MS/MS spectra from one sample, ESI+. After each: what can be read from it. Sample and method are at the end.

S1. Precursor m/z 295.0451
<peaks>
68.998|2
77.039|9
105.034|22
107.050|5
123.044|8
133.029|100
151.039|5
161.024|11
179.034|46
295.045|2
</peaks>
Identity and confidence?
Composition C13H11O8+; not identified further. Confidence 0.98.
Annotated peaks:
  77.039 = C6H5+
  105.034 = C7H5O+
  107.050 = C7H7O+
  123.044 = C7H7O2+
  133.029 = C8H5O2+
  151.039 = C8H7O3+
  161.024 = C9H5O3+
  179.034 = C9H7O4+
  295.045 = C13H11O8+ precursor

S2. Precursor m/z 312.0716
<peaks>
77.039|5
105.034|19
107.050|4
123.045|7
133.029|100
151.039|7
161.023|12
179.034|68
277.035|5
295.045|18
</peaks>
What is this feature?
Composition C13H14NO8+; not identified further. Confidence 1.00.
Annotated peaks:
  77.039 = C6H5+
  105.034 = C7H5O+
  107.050 = C7H7O+
  123.045 = C7H7O2+
  133.029 = C8H5O2+
  151.039 = C8H7O3+
  161.023 = C9H5O3+
  179.034 = C9H7O4+
  277.035 = C13H9O7+ loss of H2O + NH3
  295.045 = C13H11O8+ loss of NH3

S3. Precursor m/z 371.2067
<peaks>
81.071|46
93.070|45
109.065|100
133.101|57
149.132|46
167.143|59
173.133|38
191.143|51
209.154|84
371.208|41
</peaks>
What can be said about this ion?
Composition C19H31O7+; not identified further. Confidence 0.95.
Annotated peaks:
  81.071 = C6H9+
  93.070 = C7H9+
  109.065 = C7H9O+
  133.101 = C10H13+
  149.132 = C11H17+
  167.143 = C11H19O+
  173.133 = C13H17+
  191.143 = C13H19O+
  209.154 = C13H21O2+
  371.208 = C19H31O7+ precursor
